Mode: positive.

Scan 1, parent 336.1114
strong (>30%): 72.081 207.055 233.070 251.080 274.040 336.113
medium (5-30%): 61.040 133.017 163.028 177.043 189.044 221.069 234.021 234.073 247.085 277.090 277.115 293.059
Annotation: Unknown. tR 1.6 min.

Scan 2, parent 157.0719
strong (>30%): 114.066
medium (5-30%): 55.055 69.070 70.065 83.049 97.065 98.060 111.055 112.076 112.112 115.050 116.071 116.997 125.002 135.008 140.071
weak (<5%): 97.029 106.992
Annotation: C5H9N4O2+; most likely C5H8N4O2 as [M+H]+. No structure assigned. tR 1.6 min.
Assigned peaks: 115.050 C4H7N2O2+ | 114.066 C4H8N3O+ | 70.065 C4H8N+

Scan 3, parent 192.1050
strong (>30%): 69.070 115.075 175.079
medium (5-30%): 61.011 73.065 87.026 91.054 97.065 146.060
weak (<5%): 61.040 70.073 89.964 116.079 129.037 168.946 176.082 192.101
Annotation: Ion formula C8H18NO2S+; adduct and structure open. tR 1.6 min.
Assigned peaks: 175.079 C8H15O2S+ | 115.075 C6H11O2+ | 97.065 C6H9O+ | 91.054 C7H7+ | 87.026 C4H7S+ | 73.065 C4H9O+ | 69.070 C5H9+ | 61.011 C2H5S+

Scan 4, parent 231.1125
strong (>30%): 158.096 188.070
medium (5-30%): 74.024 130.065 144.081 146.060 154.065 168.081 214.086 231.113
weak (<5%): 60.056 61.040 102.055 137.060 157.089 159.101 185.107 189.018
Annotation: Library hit: Tetrahydroharman-3-carboxylic acid; C13H14N2O2; [M+H]+; CC1NC(C(=O)O)Cc2c1[nH]c1ccccc21. No standard was run, so an isomer is possible. (Harmala alkaloids). tR 1.7 min.
Assigned peaks: 231.113 C13H15N2O2+ (precursor) | 214.086 C13H12NO2+ | 188.070 C11H10NO2+ | 185.107 C12H13N2+ | 168.081 C12H10N+ | 158.096 C11H12N+ | 154.065 C11H8N+ | 146.060 C9H8NO+ | 144.081 C10H10N+ | 130.065 C9H8N+ indolylmethyl (quinolinium) | 102.055 C4H8NO2+ | 74.024 C2H4NO2+

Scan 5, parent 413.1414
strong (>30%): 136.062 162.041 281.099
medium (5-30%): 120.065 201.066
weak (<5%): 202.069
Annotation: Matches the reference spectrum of N6-Threonylcarbamoyladenosine. Formula C15H20N6O8, ion [M+H]+, structure CC(O)C(NC(=O)Nc1ncnc2c1ncn2C1OC(CO)C(O)C1O)C(=O)O. Stereochemistry is not determined. (Nucleosides, nucleotides, and analogues / Purine nucleosides). tR 1.7 min.
Assigned peaks: 281.099 C10H13N6O4+ | 162.041 C6H4N5O+ | 136.062 C5H6N5+ protonated adenine | 120.065 C4H10NO3+

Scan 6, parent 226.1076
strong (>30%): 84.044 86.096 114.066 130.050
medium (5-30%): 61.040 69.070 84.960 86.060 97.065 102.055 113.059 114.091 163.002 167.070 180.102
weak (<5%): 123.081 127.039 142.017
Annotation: Ion formula C11H16NO4+; adduct and structure open. Likely class: Carboxylic acids and derivatives. tR 1.8 min.
Assigned peaks: 180.102 C10H14NO2+ | 167.070 C9H11O3+ | 130.050 C5H8NO3+ | 127.039 C6H7O3+ | 123.081 C8H11O+ | 114.091 C6H12NO+ | 113.059 C6H9O2+ | 102.055 C4H8NO2+ | 97.065 C6H9O+ | 86.096 C5H12N+ | 86.060 C4H8NO+ | 84.044 C4H6NO+ | 69.070 C5H9+

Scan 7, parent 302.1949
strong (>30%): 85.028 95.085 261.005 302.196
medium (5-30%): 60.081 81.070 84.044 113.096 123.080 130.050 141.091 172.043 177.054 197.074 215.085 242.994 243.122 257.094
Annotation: acylcarnitine; CAR 8:1;O; C15H27NO5; [M+H]+. tR 1.8 min.
Assigned peaks: 302.196 C15H28NO5+ (precursor) | 243.122 C12H19O5+ | 141.091 C8H13O2+ | 130.050 C5H8NO3+ | 123.080 C8H11O+ | 113.096 C7H13O+ | 95.085 C7H11+ | 85.028 C4H5O2+ | 84.044 C4H6NO+ | 81.070 C6H9+ | 60.081 C3H10N+

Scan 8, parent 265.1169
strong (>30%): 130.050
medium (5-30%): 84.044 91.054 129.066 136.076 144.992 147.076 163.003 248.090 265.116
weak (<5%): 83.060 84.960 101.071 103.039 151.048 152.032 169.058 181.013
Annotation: [M+H]+, C13H16N2O4, NC(=O)CCC(NC(=O)Cc1ccccc1)C(=O)O, Phenylacetylglutamine [level 2] No standard was run, so an isomer is possible. tR 1.8 min.
Assigned peaks: 265.116 C13H17N2O4+ (precursor) | 147.076 C5H11N2O3+ | 136.076 C8H10NO+ | 130.050 C5H8NO3+ | 129.066 C5H9N2O2+ | 101.071 C4H9N2O+ | 91.054 C7H7+ benzyl/tropylium | 84.044 C4H6NO+ | 83.060 C4H7N2+

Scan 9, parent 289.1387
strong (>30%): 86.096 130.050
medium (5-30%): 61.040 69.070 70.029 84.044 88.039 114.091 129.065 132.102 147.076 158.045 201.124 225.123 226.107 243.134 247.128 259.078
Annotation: C12H21N2O6+; most likely C12H20N2O6 as [M+H]+. No structure assigned. Likely class: Carboxylic acids and derivatives. tR 1.8 min.
Assigned peaks: 247.128 C10H19N2O5+ | 243.134 C11H19N2O4+ | 226.107 C11H16NO4+ | 225.123 C11H17N2O3+ | 201.124 C9H17N2O3+ | 158.045 C6H8NO4+ | 147.076 C5H11N2O3+ | 132.102 C6H14NO2+ | 130.050 C5H8NO3+ | 129.065 C5H9N2O2+ | 114.091 C6H12NO+ | 88.039 C3H6NO2+ | 86.096 C5H12N+ | 84.044 C4H6NO+ | 70.029 C3H4NO+ | 69.070 C5H9+

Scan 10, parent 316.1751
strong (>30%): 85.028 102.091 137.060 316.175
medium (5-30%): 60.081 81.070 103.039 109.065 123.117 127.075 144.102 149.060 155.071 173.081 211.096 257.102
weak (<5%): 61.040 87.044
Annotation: CAR 8:2;O2, C15H25NO6, [M+H]+; acylcarnitine by its class-specific fragments. The places of the oxygens and of any double bond are not determined. tR 1.9 min.
Assigned peaks: 316.175 C15H26NO6+ (precursor) | 257.102 C12H17O6+ | 211.096 C11H15O4+ | 173.081 C8H13O4+ | 155.071 C8H11O3+ | 149.060 C9H9O2+ | 144.102 C7H14NO2+ | 137.060 C8H9O2+ | 127.075 C7H11O2+ | 123.117 C9H15+ | 109.065 C7H9O+ | 103.039 C4H7O3+ | 102.091 C5H12NO+ | 87.044 C4H7O2+ | 85.028 C4H5O2+ | 81.070 C6H9+ | 60.081 C3H10N+

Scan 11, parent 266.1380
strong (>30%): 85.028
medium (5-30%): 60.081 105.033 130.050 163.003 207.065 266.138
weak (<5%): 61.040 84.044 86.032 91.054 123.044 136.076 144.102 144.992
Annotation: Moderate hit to Benzoyl-carnitine, C[N+](C)(C)CC(CC(=O)O)OC(=O)c1ccccc1; C14H20NO4 as [M]+. The formula is firmer than the structure. tR 1.9 min.
Assigned peaks: 266.138 C14H20NO4+ (precursor) | 207.065 C11H11O4+ | 144.102 C7H14NO2+ | 123.044 C7H7O2+ | 105.033 C7H5O+ | 85.028 C4H5O2+ | 60.081 C3H10N+

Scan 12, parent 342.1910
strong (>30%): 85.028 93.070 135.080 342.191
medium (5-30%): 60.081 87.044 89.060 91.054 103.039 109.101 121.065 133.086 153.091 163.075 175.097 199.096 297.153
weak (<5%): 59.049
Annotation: Level 3: CAR 10:3;O2 | C17H27NO6 | [M+H]+. tR 1.9 min.
Assigned peaks: 342.191 C17H28NO6+ (precursor) | 199.096 C10H15O4+ | 175.097 C8H15O4+ | 163.075 C10H11O2+ | 153.091 C9H13O2+ | 135.080 C9H11O+ | 133.086 C6H13O3+ | 121.065 C8H9O+ | 109.101 C8H13+ | 103.039 C4H7O3+ | 93.070 C7H9+ | 91.054 C7H7+ | 89.060 C4H9O2+ | 87.044 C4H7O2+ | 85.028 C4H5O2+ | 60.081 C3H10N+ | 59.049 C3H7O+

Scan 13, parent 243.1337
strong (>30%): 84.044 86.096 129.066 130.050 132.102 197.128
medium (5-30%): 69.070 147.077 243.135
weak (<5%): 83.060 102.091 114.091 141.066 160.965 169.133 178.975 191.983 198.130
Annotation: Ion formula C11H19N2O4+; adduct and structure open. Likely class: Carboxylic acids and derivatives. tR 1.9 min.
Assigned peaks: 243.135 C11H19N2O4+ (precursor) | 197.128 C10H17N2O2+ | 169.133 C9H17N2O+ | 147.077 C5H11N2O3+ | 132.102 C6H14NO2+ | 130.050 C5H8NO3+ | 129.066 C5H9N2O2+ | 114.091 C6H12NO+ | 102.091 C5H12NO+ | 86.096 C5H12N+ | 84.044 C4H6NO+ | 69.070 C5H9+

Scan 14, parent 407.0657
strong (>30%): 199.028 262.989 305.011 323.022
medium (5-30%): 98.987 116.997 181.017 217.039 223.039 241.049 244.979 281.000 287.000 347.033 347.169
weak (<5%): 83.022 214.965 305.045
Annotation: Unknown. tR 2.0 min.

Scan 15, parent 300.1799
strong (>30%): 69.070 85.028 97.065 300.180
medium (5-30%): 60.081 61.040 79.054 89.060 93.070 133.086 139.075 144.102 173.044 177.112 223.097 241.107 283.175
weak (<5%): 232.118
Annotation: Fragments are those of a acylcarnitine. Mass fits CAR 8:2;O, C15H25NO5, as [M+H]+. The places of the oxygens and of any double bond are not determined. tR 2.0 min.
Assigned peaks: 300.180 C15H26NO5+ (precursor) | 241.107 C12H17O5+ | 232.118 C10H18NO5+ | 223.097 C12H15O4+ | 177.112 C8H17O4+ | 173.044 C7H9O5+ | 144.102 C7H14NO2+ | 139.075 C8H11O2+ | 133.086 C6H13O3+ | 97.065 C6H9O+ | 93.070 C7H9+ | 89.060 C4H9O2+ | 85.028 C4H5O2+ | 79.054 C6H7+ | 69.070 C5H9+ | 60.081 C3H10N+

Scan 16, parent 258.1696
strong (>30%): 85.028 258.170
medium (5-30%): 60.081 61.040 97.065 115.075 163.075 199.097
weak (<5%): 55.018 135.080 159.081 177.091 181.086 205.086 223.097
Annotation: CAR 6:1, C13H23NO4, [M+H]+; acylcarnitine by its class-specific fragments. tR 2.1 min.
Assigned peaks: 258.170 C13H24NO4+ (precursor) | 199.097 C10H15O4+ | 181.086 C10H13O3+ | 163.075 C10H11O2+ | 115.075 C6H11O2+ | 97.065 C6H9O+ | 85.028 C4H5O2+ | 60.081 C3H10N+

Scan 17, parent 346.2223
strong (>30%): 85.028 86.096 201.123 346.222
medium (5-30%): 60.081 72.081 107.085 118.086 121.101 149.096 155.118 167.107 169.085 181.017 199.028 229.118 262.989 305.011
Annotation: Fragments are those of a acylcarnitine. Mass fits CAR 10:1;O2, C17H31NO6, as [M+H]+. tR 2.1 min.
Assigned peaks: 346.222 C17H32NO6+ (precursor) | 169.085 C9H13O3+ | 167.107 C10H15O2+ | 149.096 C10H13O+ | 121.101 C9H13+ | 118.086 C5H12NO2+ | 107.085 C8H11+ | 86.096 C5H12N+ | 85.028 C4H5O2+ | 72.081 C4H10N+ | 60.081 C3H10N+

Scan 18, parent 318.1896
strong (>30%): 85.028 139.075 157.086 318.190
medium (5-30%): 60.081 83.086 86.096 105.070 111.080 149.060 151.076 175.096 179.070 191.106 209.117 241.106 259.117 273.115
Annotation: CAR 8:1;O2, C15H27NO6, [M+H]+; acylcarnitine by its class-specific fragments. The places of the oxygens and of any double bond are not determined. tR 2.1 min.
Assigned peaks: 318.190 C15H28NO6+ (precursor) | 259.117 C12H19O6+ | 241.106 C12H17O5+ | 209.117 C12H17O3+ | 191.106 C12H15O2+ | 175.096 C8H15O4+ | 157.086 C8H13O3+ | 151.076 C9H11O2+ | 149.060 C9H9O2+ | 139.075 C8H11O2+ | 111.080 C7H11O+ | 105.070 C8H9+ | 86.096 C5H12N+ | 85.028 C4H5O2+ | 83.086 C6H11+ | 60.081 C3H10N+

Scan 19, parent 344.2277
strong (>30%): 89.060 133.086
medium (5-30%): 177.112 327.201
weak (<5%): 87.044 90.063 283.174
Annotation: [M+NH4]+ of C14H30O8: heptaethylene glycol, OCCOCCOCCOCCOCCOCCOCCO. tR 2.1 min.
Chance of each structure for C14H30O8 [M+NH4]+: heptaethylene glycol, OCCOCCOCCOCCOCCOCCOCCO, p=96% | none of these, p=4%
Assigned peaks: 327.201 C14H31O8+ | 177.112 C8H17O4+ | 133.086 C6H13O3+ | 89.060 C4H9O2+

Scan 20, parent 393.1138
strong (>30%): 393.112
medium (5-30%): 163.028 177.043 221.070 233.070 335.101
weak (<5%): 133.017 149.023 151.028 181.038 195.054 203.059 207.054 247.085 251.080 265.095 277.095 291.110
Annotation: Not annotated. tR 2.3 min.

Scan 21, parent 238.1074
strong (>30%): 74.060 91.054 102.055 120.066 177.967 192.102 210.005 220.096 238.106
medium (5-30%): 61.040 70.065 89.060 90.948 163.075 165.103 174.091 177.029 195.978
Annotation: C12H16NO4+; most likely C12H15NO4 as [M+H]+. No structure assigned. Likely class: Carboxylic acids and derivatives. tR 2.3 min.
Chance of each structure for C12H15NO4 [M+H]+: phenylacetylthreonine, CC(O)C(NC(=O)Cc1ccccc1)C(=O)O, p=19% | none of these, p=81%
Assigned peaks: 238.106 C12H16NO4+ (precursor) | 220.096 C12H14NO3+ | 192.102 C11H14NO2+ | 174.091 C11H12NO+ | 163.075 C10H11O2+ | 120.066 C4H10NO3+ | 102.055 C4H8NO2+ | 91.054 C7H7+ | 89.060 C4H9O2+ | 74.060 C3H8NO+ | 70.065 C4H8N+

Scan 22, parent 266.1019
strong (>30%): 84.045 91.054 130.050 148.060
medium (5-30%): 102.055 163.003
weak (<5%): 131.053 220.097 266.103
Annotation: Putatively N-Phenylacetylglutamic acid (C13H15NO5, [M+H]+): O=C(O)CCC(NC(=O)Cc1ccccc1)C(=O)O Isomers are not excluded. tR 2.3 min.
Assigned peaks: 266.103 C13H16NO5+ (precursor) | 220.097 C12H14NO3+ | 148.060 C5H10NO4+ | 130.050 C5H8NO3+ | 102.055 C4H8NO2+ | 91.054 C7H7+ benzyl/tropylium | 84.045 C4H6NO+

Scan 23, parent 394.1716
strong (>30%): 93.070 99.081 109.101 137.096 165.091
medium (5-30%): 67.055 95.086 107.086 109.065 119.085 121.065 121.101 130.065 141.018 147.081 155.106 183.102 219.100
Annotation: C16H28NO10+; most likely C16H24O10 as [M+NH4]+. No structure assigned. tR 2.4 min.
Assigned peaks: 183.102 C10H15O3+ | 165.091 C10H13O2+ | 155.106 C9H15O2+ | 147.081 C10H11O+ | 141.018 C6H5O4+ | 137.096 C9H13O+ | 121.101 C9H13+ | 121.065 C8H9O+ | 119.085 C9H11+ | 109.101 C8H13+ | 109.065 C7H9O+ | 107.086 C8H11+ | 99.081 C6H11O+ | 95.086 C7H11+ | 93.070 C7H9+ | 67.055 C5H7+

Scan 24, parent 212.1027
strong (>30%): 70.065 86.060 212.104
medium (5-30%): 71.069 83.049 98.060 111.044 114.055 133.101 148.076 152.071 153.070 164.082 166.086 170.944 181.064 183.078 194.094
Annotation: Ion formula C9H14N3O3+; adduct and structure open. tR 2.5 min.
Assigned peaks: 212.104 C9H14N3O3+ (precursor) | 164.082 C8H10N3O+ | 152.071 C8H10NO2+ | 114.055 C5H8NO2+ | 111.044 C6H7O2+ | 98.060 C5H8NO+ | 86.060 C4H8NO+ | 83.049 C5H7O+ | 70.065 C4H8N+

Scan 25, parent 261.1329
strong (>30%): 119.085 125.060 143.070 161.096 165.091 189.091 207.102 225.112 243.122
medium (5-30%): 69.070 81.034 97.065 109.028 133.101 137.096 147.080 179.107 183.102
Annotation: C12H21O6+; most likely C12H20O6 as [M+H]+. No structure assigned. tR 2.6 min.
Assigned peaks: 243.122 C12H19O5+ | 225.112 C12H17O4+ | 207.102 C12H15O3+ | 189.091 C12H13O2+ | 183.102 C10H15O3+ | 179.107 C11H15O2+ | 165.091 C10H13O2+ | 161.096 C11H13O+ | 147.080 C10H11O+ | 143.070 C7H11O3+ | 137.096 C9H13O+ | 133.101 C10H13+ | 125.060 C7H9O2+ | 119.085 C9H11+ | 109.028 C6H5O2+ | 97.065 C6H9O+ | 81.034 C5H5O+ | 69.070 C5H9+

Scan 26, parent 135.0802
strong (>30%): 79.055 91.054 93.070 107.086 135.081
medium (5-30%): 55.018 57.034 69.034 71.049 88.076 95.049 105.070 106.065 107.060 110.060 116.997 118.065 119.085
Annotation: Ion formula C9H11O+; adduct and structure open. tR 2.6 min.
Assigned peaks: 135.081 C9H11O+ (precursor) | 107.086 C8H11+ | 105.070 C8H9+ | 95.049 C6H7O+ | 93.070 C7H9+ | 91.054 C7H7+ | 79.055 C6H7+ | 71.049 C4H7O+ | 69.034 C4H5O+ | 57.034 C3H5O+ | 55.018 C3H3O+

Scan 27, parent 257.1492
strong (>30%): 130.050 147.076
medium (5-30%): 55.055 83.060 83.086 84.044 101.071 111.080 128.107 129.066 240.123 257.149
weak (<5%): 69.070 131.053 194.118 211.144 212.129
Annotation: C12H21N2O4+; most likely C12H20N2O4 as [M+H]+. No structure assigned. Likely class: Carboxylic acids and derivatives. tR 2.6 min.
Chance of each structure for C12H20N2O4 [M+H]+: N(2)-[(2E)-3-methylhex-2-enoyl]-glutamine, CCCC(C)=CC(=O)NC(CCC(N)=O)C(=O)O, p=17% | 5-amino-2-(hept-2-enoylamino)-5-oxopentanoic acid, CCCCC=CC(=O)NC(CCC(N)=O)C(=O)O (in silico), p=6% | none of these, p=77%
Assigned peaks: 257.149 C12H21N2O4+ (precursor) | 240.123 C12H18NO4+ | 147.076 C5H11N2O3+ | 130.050 C5H8NO3+ | 129.066 C5H9N2O2+ | 128.107 C7H14NO+ | 111.080 C7H11O+ | 101.071 C4H9N2O+ | 84.044 C4H6NO+ | 83.086 C6H11+ | 83.060 C4H7N2+ | 55.055 C4H7+

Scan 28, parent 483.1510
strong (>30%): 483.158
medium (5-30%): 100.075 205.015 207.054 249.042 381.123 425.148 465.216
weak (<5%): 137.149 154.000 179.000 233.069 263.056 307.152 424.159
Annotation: Not annotated. tR 2.6 min.

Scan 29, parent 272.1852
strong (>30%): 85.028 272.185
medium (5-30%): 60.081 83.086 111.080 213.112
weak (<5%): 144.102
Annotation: Lipid: CAR 7:1 (C14H25NO4, [M+H]+). tR 2.7 min.
Assigned peaks: 272.185 C14H26NO4+ (precursor) | 213.112 C11H17O4+ | 111.080 C7H11O+ | 85.028 C4H5O2+ | 83.086 C6H11+ | 60.081 C3H10N+

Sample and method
Source: Homo sapiens
Mass spectrometer: Q Exactive
Sample: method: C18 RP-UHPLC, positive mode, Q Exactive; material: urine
Title: IIN - Seed Urine Data
Keywords: Urine, Diabetes, Human
Accession: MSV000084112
